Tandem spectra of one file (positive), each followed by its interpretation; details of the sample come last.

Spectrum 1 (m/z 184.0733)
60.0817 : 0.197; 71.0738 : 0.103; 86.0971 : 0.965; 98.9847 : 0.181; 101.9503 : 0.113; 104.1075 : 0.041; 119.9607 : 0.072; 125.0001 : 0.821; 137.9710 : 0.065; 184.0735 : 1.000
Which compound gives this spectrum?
C5H15NO4P, seen as [M]+. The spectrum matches Phosphocholine, C[N+](C)(C)CCOP(=O)(O)O (MSI level 2). (Organic nitrogen compounds / Organonitrogen compounds). CE 27.5.
Assigned peaks: 60.0817 C3H10N+ protonated trimethylamine | 86.0971 C5H12N+ (loss of H3PO4) | 98.9847 H4O4P+ (loss of C5H11N) | 104.1075 C5H14NO+ choline | 125.0001 C2H6O4P+ (loss of C3H9N) | 184.0735 C5H15NO4P+ (precursor)

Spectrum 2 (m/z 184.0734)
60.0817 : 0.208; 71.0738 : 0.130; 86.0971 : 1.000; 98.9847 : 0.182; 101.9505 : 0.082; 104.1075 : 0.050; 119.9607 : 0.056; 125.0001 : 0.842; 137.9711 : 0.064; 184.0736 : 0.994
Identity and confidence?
C5H15NO4P, seen as [M]+. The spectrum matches Phosphocholine, C[N+](C)(C)CCOP(=O)(O)O (MSI level 2). Class: Organic nitrogen compounds / Organonitrogen compounds. CE 27.5.
Assigned peaks: 60.0817 C3H10N+ protonated trimethylamine | 86.0971 C5H12N+ (loss of H3PO4) | 98.9847 H4O4P+ (loss of C5H11N) | 104.1075 C5H14NO+ choline | 125.0001 C2H6O4P+ (loss of C3H9N) | 184.0736 C5H15NO4P+ (precursor)

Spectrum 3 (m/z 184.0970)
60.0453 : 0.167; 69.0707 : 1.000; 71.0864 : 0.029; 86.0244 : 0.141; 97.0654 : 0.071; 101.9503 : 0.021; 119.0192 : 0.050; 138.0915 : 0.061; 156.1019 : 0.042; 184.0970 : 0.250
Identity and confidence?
Composition C9H14NO3+; not identified further. Estimated probability 0.96. CE 27.5.
Assigned peaks: 60.0453 C2H6NO+ (loss of C7H8O2) | 69.0707 C5H9+ (loss of C4H5NO3) | 86.0244 C3H4NO2+ (loss of C6H10O) | 97.0654 C6H9O+ (loss of C3H5NO2) | 138.0915 C8H12NO+ (loss of CH2O2) | 156.1019 C8H14NO2+ (loss of CO) | 184.0970 C9H14NO3+ (precursor)

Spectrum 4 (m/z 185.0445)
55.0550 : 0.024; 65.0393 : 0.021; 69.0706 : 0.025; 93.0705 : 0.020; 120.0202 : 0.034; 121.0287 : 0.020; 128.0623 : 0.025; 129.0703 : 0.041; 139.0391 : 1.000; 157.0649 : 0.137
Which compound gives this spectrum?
Ion C8H9O5+, likely [M+H]+ of C8H8O5; structure open. Estimated probability 0.93. CE 27.5.
Assigned peaks: 139.0391 C7H7O3+ (loss of CH2O2)

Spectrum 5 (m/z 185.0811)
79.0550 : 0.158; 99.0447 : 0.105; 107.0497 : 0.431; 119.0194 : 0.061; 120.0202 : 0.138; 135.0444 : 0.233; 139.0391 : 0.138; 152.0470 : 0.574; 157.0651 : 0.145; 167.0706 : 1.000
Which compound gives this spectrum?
Ion C9H13O4+, likely [M+H]+ of C9H12O4; structure open. Likely class: Phenols. Estimated probability 0.94. CE 27.5.
Chance of each structure for C9H12O4 [M+H]+: Vanylglycol, COc1cc(C(O)CO)ccc1O (0.10) | none of these (0.90)
Assigned peaks: 79.0550 C6H7+ (loss of C3H6O4) | 99.0447 C5H7O2+ (loss of C4H6O2) | 107.0497 C7H7O+ (loss of C2H6O3) | 120.0202 C7H4O2+• | 135.0444 C8H7O2+ (loss of CH6O2) | 139.0391 C7H7O3+ (loss of C2H6O) | 152.0470 C8H8O3+• | 167.0706 C9H11O3+ (loss of H2O)

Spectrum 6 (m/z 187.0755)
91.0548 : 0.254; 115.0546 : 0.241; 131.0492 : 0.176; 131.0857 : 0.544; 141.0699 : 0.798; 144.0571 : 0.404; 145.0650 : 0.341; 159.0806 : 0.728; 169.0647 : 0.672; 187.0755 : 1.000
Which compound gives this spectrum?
Composition C12H11O2+; not identified further. Estimated probability 1.00. CE 27.5.
Assigned peaks: 91.0548 C7H7+ (loss of C5H4O2) | 115.0546 C9H7+ (loss of C3H4O2) | 131.0492 C9H7O+ (loss of C3H4O) | 131.0857 C10H11+ (loss of C2O2) | 141.0699 C11H9+ (loss of CH2O2) | 144.0571 C10H8O+• | 145.0650 C10H9O+ (loss of C2H2O) | 159.0806 C11H11O+ (loss of CO) | 169.0647 C12H9O+ (loss of H2O) | 187.0755 C12H11O2+ (precursor)

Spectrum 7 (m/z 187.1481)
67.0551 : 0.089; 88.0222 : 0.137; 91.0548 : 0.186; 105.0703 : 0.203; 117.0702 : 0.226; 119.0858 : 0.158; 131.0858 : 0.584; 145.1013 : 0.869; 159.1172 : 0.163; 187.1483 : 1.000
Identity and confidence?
Composition C14H19+; not identified further. Estimated probability 0.99. CE 27.5.
Assigned peaks: 67.0551 C5H7+ (loss of C9H12) | 91.0548 C7H7+ (loss of C7H12) | 105.0703 C8H9+ (loss of C6H10) | 117.0702 C9H9+ (loss of C5H10) | 119.0858 C9H11+ (loss of C5H8) | 131.0858 C10H11+ (loss of C4H8) | 145.1013 C11H13+ (loss of C3H6) | 159.1172 C12H15+ (loss of C2H4) | 187.1483 C14H19+ (precursor)

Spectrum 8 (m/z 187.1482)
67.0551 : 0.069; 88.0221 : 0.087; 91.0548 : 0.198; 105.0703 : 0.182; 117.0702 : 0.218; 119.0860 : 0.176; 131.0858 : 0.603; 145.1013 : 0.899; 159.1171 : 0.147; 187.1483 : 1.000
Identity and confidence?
Composition C14H19+; not identified further. Estimated probability 0.99. CE 27.5.
Assigned peaks: 67.0551 C5H7+ (loss of C9H12) | 91.0548 C7H7+ (loss of C7H12) | 105.0703 C8H9+ (loss of C6H10) | 117.0702 C9H9+ (loss of C5H10) | 119.0860 C9H11+ (loss of C5H8) | 131.0858 C10H11+ (loss of C4H8) | 145.1013 C11H13+ (loss of C3H6) | 159.1171 C12H15+ (loss of C2H4) | 187.1483 C14H19+ (precursor)

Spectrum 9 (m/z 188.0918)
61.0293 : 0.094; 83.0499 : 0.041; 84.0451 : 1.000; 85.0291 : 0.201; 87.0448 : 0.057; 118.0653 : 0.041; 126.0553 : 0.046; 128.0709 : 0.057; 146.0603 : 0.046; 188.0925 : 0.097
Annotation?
Composition C8H14NO4+; not identified further. Likely class: Organooxygen compounds. Estimated probability 1.00. CE 27.5.
Assigned peaks: 61.0293 C2H5O2+ (loss of C6H9NO2) | 83.0499 C5H7O+ (loss of C3H7NO3) | 84.0451 C4H6NO+ (loss of C4H8O3) | 85.0291 C4H5O2+ (loss of C4H9NO2) | 87.0448 C4H7O2+ (loss of C4H7NO2) | 126.0553 C6H8NO2+ (loss of C2H6O2) | 128.0709 C6H10NO2+ (loss of C2H4O2) | 188.0925 C8H14NO4+ (precursor)

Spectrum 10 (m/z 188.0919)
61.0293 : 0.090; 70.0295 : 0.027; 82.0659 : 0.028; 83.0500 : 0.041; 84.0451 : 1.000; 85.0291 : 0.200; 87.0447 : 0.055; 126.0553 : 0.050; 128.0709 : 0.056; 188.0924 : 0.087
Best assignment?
Composition C8H14NO4+; not identified further. Estimated probability 1.00. CE 27.5.
Chance of each structure for C8H15NO5 [M+H-H2O]+: 2-(Acetylamino)-2,6-Dideoxy-Alpha-Galactopyranose, CC(=O)NC1C(O)OC(C)C(O)C1O (0.44) | N-(3,4,5-trihydroxy-6-methyloxan-2-yl)acetamide, CC(=O)NC1OC(C)C(O)C(O)C1O (0.05) | none of these (0.51)
Assigned peaks: 61.0293 C2H5O2+ (loss of C6H9NO2) | 83.0500 C5H7O+ (loss of C3H7NO3) | 84.0451 C4H6NO+ (loss of C4H8O3) | 85.0291 C4H5O2+ (loss of C4H9NO2) | 87.0447 C4H7O2+ (loss of C4H7NO2) | 126.0553 C6H8NO2+ (loss of C2H6O2) | 128.0709 C6H10NO2+ (loss of C2H4O2) | 188.0924 C8H14NO4+ (precursor)

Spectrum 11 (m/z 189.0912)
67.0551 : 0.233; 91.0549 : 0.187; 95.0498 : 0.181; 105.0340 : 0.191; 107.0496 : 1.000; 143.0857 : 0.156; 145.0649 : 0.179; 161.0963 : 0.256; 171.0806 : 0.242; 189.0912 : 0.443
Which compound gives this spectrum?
Composition C12H13O2+; not identified further. Estimated probability 1.00. CE 27.5.
Assigned peaks: 67.0551 C5H7+ (loss of C7H6O2) | 91.0549 C7H7+ (loss of C5H6O2) | 95.0498 C6H7O+ (loss of C6H6O) | 105.0340 C7H5O+ (loss of C5H8O) | 107.0496 C7H7O+ (loss of C5H6O) | 143.0857 C11H11+ (loss of CH2O2) | 145.0649 C10H9O+ (loss of C2H4O) | 161.0963 C11H13O+ (loss of CO) | 171.0806 C12H11O+ (loss of H2O) | 189.0912 C12H13O2+ (precursor)

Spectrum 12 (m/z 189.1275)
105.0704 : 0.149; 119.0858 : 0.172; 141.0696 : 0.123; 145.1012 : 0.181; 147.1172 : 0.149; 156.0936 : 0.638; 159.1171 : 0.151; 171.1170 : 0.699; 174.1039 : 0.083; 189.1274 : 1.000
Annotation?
Composition C13H17O+; not identified further. Estimated probability 1.00. CE 27.5.
Assigned peaks: 105.0704 C8H9+ (loss of C5H8O) | 119.0858 C9H11+ (loss of C4H6O) | 141.0696 C11H9+ (loss of C2H8O) | 145.1012 C11H13+ (loss of C2H4O) | 147.1172 C11H15+ (loss of C2H2O) | 156.0936 C12H12+• | 159.1171 C12H15+ (loss of CH2O) | 171.1170 C13H15+ (loss of H2O) | 174.1039 C12H14O+• | 189.1274 C13H17O+ (precursor)

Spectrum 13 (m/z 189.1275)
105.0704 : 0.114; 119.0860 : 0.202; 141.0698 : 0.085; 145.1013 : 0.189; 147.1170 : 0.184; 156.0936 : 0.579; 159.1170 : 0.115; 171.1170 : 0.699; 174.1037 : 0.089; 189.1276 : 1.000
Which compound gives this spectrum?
Composition C13H17O+; not identified further. Estimated probability 1.00. CE 27.5.
Assigned peaks: 105.0704 C8H9+ (loss of C5H8O) | 119.0860 C9H11+ (loss of C4H6O) | 141.0698 C11H9+ (loss of C2H8O) | 145.1013 C11H13+ (loss of C2H4O) | 147.1170 C11H15+ (loss of C2H2O) | 156.0936 C12H12+• | 159.1170 C12H15+ (loss of CH2O) | 171.1170 C13H15+ (loss of H2O) | 174.1037 C12H14O+• | 189.1276 C13H17O+ (precursor)

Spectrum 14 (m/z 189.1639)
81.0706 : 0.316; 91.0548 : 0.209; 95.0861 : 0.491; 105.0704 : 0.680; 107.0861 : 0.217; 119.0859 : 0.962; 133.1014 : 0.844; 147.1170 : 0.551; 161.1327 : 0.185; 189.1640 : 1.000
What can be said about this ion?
Composition C14H21+; not identified further. Estimated probability 1.00. CE 27.5.
Assigned peaks: 81.0706 C6H9+ (loss of C8H12) | 91.0548 C7H7+ (loss of C7H14) | 95.0861 C7H11+ (loss of C7H10) | 105.0704 C8H9+ (loss of C6H12) | 107.0861 C8H11+ (loss of C6H10) | 119.0859 C9H11+ (loss of C5H10) | 133.1014 C10H13+ (loss of C4H8) | 147.1170 C11H15+ (loss of C3H6) | 161.1327 C12H17+ (loss of C2H4) | 189.1640 C14H21+ (precursor)

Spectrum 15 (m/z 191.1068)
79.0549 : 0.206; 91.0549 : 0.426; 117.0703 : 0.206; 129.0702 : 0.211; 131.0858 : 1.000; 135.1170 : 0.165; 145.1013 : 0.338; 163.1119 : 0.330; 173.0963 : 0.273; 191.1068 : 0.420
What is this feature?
Composition C12H15O2+; not identified further. Estimated probability 1.00. CE 27.5.
Assigned peaks: 79.0549 C6H7+ (loss of C6H8O2) | 91.0549 C7H7+ (loss of C5H8O2) | 117.0703 C9H9+ (loss of C3H6O2) | 129.0702 C10H9+ (loss of C2H6O2) | 131.0858 C10H11+ (loss of C2H4O2) | 135.1170 C10H15+ (loss of C2O2) | 145.1013 C11H13+ (loss of CH2O2) | 163.1119 C11H15O+ (loss of CO) | 173.0963 C12H13O+ (loss of H2O) | 191.1068 C12H15O2+ (precursor)

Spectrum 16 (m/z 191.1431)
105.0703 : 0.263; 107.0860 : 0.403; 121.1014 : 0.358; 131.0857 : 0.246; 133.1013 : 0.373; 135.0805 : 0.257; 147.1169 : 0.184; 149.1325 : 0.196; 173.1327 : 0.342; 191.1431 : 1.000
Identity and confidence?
Composition C13H19O+; not identified further. Estimated probability 1.00. CE 27.5.
Assigned peaks: 105.0703 C8H9+ (loss of C5H10O) | 107.0860 C8H11+ (loss of C5H8O) | 121.1014 C9H13+ (loss of C4H6O) | 131.0857 C10H11+ (loss of C3H8O) | 133.1013 C10H13+ (loss of C3H6O) | 135.0805 C9H11O+ (loss of C4H8) | 147.1169 C11H15+ (loss of C2H4O) | 149.1325 C11H17+ (loss of C2H2O) | 173.1327 C13H17+ (loss of H2O) | 191.1431 C13H19O+ (precursor)

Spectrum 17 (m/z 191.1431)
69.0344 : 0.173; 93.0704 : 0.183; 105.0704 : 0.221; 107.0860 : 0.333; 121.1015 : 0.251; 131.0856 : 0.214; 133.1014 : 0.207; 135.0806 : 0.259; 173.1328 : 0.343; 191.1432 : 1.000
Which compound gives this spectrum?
Composition C13H19O+; not identified further. Estimated probability 1.00. CE 27.5.
Assigned peaks: 69.0344 C4H5O+ (loss of C9H14) | 93.0704 C7H9+ (loss of C6H10O) | 105.0704 C8H9+ (loss of C5H10O) | 107.0860 C8H11+ (loss of C5H8O) | 121.1015 C9H13+ (loss of C4H6O) | 131.0856 C10H11+ (loss of C3H8O) | 133.1014 C10H13+ (loss of C3H6O) | 135.0806 C9H11O+ (loss of C4H8) | 173.1328 C13H17+ (loss of H2O) | 191.1432 C13H19O+ (precursor)

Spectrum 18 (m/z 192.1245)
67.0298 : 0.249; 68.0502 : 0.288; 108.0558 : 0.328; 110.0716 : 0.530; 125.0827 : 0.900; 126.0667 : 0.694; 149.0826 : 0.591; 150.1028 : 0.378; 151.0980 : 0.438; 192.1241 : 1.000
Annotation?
Composition C9H14N5+; not identified further. Estimated probability 0.99. CE 27.5.
Assigned peaks: 67.0298 C3H3N2+ (loss of C6H11N3) | 68.0502 C4H6N+ (loss of C5H8N4) | 108.0558 C5H6N3+ (loss of C4H8N2) | 110.0716 C5H8N3+ (loss of C4H6N2) | 125.0827 C5H9N4+ (loss of C4H5N) | 149.0826 C7H9N4+ (loss of C2H5N) | 150.1028 C8H12N3+ (loss of CH2N2) | 151.0980 C7H11N4+ (loss of C2H3N) | 192.1241 C9H14N5+ (precursor)

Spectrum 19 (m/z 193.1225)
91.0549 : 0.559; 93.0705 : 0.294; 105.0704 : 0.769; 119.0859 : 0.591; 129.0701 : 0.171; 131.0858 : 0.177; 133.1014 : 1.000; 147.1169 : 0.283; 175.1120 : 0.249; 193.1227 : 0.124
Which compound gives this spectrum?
Composition C12H17O2+; not identified further. Estimated probability 1.00. CE 27.5.
Assigned peaks: 91.0549 C7H7+ (loss of C5H10O2) | 93.0705 C7H9+ (loss of C5H8O2) | 105.0704 C8H9+ (loss of C4H8O2) | 119.0859 C9H11+ (loss of C3H6O2) | 129.0701 C10H9+ (loss of C2H8O2) | 131.0858 C10H11+ (loss of C2H6O2) | 133.1014 C10H13+ (loss of C2H4O2) | 147.1169 C11H15+ (loss of CH2O2) | 175.1120 C12H15O+ (loss of H2O) | 193.1227 C12H17O2+ (precursor)

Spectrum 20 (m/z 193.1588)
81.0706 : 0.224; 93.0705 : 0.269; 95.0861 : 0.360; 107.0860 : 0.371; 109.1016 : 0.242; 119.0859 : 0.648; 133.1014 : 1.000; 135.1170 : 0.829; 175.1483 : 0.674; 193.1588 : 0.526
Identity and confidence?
Level 3: related to the [M+H-2H2O]+ ion of 12-Hydroxy lauric acid, O=C(O)CCCCCCCCCCCO, with +C (+12.0000 Da). Ion formula C13H21O+. CE 27.5.
Assigned peaks: 81.0706 C6H9+ (loss of C7H12O) | 93.0705 C7H9+ (loss of C6H12O) | 95.0861 C7H11+ (loss of C6H10O) | 107.0860 C8H11+ (loss of C5H10O) | 109.1016 C8H13+ (loss of C5H8O) | 119.0859 C9H11+ (loss of C4H10O) | 133.1014 C10H13+ (loss of C3H8O) | 135.1170 C10H15+ (loss of C3H6O) | 175.1483 C13H19+ (loss of H2O) | 193.1588 C13H21O+ (precursor)

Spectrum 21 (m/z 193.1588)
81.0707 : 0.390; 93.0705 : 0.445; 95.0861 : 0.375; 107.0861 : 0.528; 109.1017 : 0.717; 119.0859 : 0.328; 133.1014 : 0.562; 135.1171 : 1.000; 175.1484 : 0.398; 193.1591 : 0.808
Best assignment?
Composition C13H21O+; not identified further. Estimated probability 1.00. CE 27.5.
Chance of each structure for C13H20O [M+H]+: Ionone, CC(=O)C=CC1C(C)=CCCC1(C)C (0.12) | none of these (0.88)
Assigned peaks: 81.0707 C6H9+ (loss of C7H12O) | 93.0705 C7H9+ (loss of C6H12O) | 95.0861 C7H11+ (loss of C6H10O) | 107.0861 C8H11+ (loss of C5H10O) | 109.1017 C8H13+ (loss of C5H8O) | 119.0859 C9H11+ (loss of C4H10O) | 133.1014 C10H13+ (loss of C3H8O) | 135.1171 C10H15+ (loss of C3H6O) | 175.1484 C13H19+ (loss of H2O) | 193.1591 C13H21O+ (precursor)

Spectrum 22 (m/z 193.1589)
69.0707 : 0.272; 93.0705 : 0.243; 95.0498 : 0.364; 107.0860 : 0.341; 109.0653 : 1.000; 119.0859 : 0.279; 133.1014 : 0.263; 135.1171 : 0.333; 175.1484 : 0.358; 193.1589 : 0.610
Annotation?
Composition C13H21O+; not identified further. Estimated probability 1.00. CE 27.5.
Chance of each structure for C13H20O [M+H]+: Ionone, CC(=O)C=CC1C(C)=CCCC1(C)C (0.39) | pseudoionone, CC(=O)C=CC=C(C)CCC=C(C)C (0.10) | 7-methyl-4-propan-2-yl-1,3,3a,4,5,7a-hexahydroinden-2-one, CC1=CCC(C(C)C)C2CC(=O)CC12 (0.04) | none of these (0.47)
Assigned peaks: 69.0707 C5H9+ (loss of C8H12O) | 93.0705 C7H9+ (loss of C6H12O) | 95.0498 C6H7O+ (loss of C7H14) | 107.0860 C8H11+ (loss of C5H10O) | 109.0653 C7H9O+ (loss of C6H12) | 119.0859 C9H11+ (loss of C4H10O) | 133.1014 C10H13+ (loss of C3H8O) | 135.1171 C10H15+ (loss of C3H6O) | 175.1484 C13H19+ (loss of H2O) | 193.1589 C13H21O+ (precursor)

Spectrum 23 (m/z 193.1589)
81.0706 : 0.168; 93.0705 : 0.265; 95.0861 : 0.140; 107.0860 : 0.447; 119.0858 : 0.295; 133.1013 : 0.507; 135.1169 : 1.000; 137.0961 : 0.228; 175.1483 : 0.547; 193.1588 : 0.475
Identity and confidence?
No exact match. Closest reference: Dihydrojasmonic Acid, CCCCCC1C(=O)CCC1CC(=O)O ([M+H-2H2O]+ 177.1274), shifted by +16.0313 (+CH4). Ion formula C13H21O+. The link is tentative. CE 27.5.
Assigned peaks: 81.0706 C6H9+ (loss of C7H12O) | 93.0705 C7H9+ (loss of C6H12O) | 95.0861 C7H11+ (loss of C6H10O) | 107.0860 C8H11+ (loss of C5H10O) | 119.0858 C9H11+ (loss of C4H10O) | 133.1013 C10H13+ (loss of C3H8O) | 135.1169 C10H15+ (loss of C3H6O) | 137.0961 C9H13O+ (loss of C4H8) | 175.1483 C13H19+ (loss of H2O) | 193.1588 C13H21O+ (precursor)

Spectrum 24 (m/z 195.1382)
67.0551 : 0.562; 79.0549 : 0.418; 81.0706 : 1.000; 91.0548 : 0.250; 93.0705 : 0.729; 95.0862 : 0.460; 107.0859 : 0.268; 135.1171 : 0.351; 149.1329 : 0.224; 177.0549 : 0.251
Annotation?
Composition C12H19O2+; not identified further. Estimated probability 1.00. CE 27.5.
Assigned peaks: 67.0551 C5H7+ (loss of C7H12O2) | 79.0549 C6H7+ (loss of C6H12O2) | 81.0706 C6H9+ (loss of C6H10O2) | 91.0548 C7H7+ (loss of C5H12O2) | 93.0705 C7H9+ (loss of C5H10O2) | 95.0862 C7H11+ (loss of C5H8O2) | 107.0859 C8H11+ (loss of C4H8O2) | 135.1171 C10H15+ (loss of C2H4O2) | 149.1329 C11H17+ (loss of CH2O2)

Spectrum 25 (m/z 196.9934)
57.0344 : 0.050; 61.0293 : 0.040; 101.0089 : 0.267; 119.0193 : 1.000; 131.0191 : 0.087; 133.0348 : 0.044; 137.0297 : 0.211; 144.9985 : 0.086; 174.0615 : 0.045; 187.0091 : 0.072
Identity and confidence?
Not annotated. CE 27.5.

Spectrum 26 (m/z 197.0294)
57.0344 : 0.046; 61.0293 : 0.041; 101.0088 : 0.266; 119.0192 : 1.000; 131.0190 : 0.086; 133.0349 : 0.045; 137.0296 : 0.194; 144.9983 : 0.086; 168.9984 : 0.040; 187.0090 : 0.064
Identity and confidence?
No annotation. CE 27.5.

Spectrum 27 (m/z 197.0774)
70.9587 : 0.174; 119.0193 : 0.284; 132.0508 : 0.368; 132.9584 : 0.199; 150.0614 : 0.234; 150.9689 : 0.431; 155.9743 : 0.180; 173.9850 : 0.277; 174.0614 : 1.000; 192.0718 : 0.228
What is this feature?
No confident match or formula. CE 27.5.

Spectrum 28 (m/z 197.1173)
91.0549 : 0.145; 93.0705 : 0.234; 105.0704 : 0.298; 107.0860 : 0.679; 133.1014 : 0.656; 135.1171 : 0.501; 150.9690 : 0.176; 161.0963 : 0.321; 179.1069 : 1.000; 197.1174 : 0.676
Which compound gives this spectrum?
Loliolide, C11H16O3, [M+H]+, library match (level 2). SMILES CC1(C)CC(O)CC2(C)OC(=O)C=C12. CE 27.5.
Assigned peaks: 91.0549 C7H7+ (loss of C4H10O3) | 93.0705 C7H9+ (loss of C4H8O3) | 105.0704 C8H9+ (loss of C3H8O3) | 107.0860 C8H11+ (loss of C3H6O3) | 133.1014 C10H13+ (loss of CH2O2 + H2O) | 135.1171 C10H15+ (loss of CH2O3) | 161.0963 C11H13O+ (loss of 2 H2O) | 179.1069 C11H15O2+ (loss of H2O) | 197.1174 C11H17O3+ (precursor)

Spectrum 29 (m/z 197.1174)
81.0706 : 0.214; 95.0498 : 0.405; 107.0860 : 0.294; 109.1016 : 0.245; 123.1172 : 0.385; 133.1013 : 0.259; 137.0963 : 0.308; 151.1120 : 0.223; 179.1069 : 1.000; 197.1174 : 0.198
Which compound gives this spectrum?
C11H16O3, [M+H]+: Loliolide or an isomer (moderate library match). CC1(C)CC(O)CC2(C)OC(=O)C=C12. CE 27.5.
Assigned peaks: 81.0706 C6H9+ (loss of C5H8O3) | 95.0498 C6H7O+ (loss of C5H10O2) | 107.0860 C8H11+ (loss of C3H6O3) | 109.1016 C8H13+ (loss of C3H4O3) | 123.1172 C9H15+ (loss of C2H2O3) | 133.1013 C10H13+ (loss of CH2O2 + H2O) | 137.0963 C9H13O+ (loss of C2H4O2) | 151.1120 C10H15O+ (loss of CH2O2) | 179.1069 C11H15O2+ (loss of H2O) | 197.1174 C11H17O3+ (precursor)

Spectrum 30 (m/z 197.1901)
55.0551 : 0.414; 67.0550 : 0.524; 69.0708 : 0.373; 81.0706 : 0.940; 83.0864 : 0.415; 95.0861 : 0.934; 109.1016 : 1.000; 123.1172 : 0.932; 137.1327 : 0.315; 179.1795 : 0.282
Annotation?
Ion C13H25O+, likely [M+H]+ of C13H24O; structure open. Estimated probability 0.95. CE 27.5.
Assigned peaks: 55.0551 C4H7+ (loss of C9H18O) | 67.0550 C5H7+ (loss of C8H18O) | 69.0708 C5H9+ (loss of C8H16O) | 81.0706 C6H9+ (loss of C7H16O) | 83.0864 C6H11+ (loss of C7H14O) | 95.0861 C7H11+ (loss of C6H14O) | 109.1016 C8H13+ (loss of C5H12O) | 123.1172 C9H15+ (loss of C4H10O) | 137.1327 C10H17+ (loss of C3H8O) | 179.1795 C13H23+ (loss of H2O)

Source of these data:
Study organism: Nephrolepis auriculata
MS platform: Q Exactive
Study: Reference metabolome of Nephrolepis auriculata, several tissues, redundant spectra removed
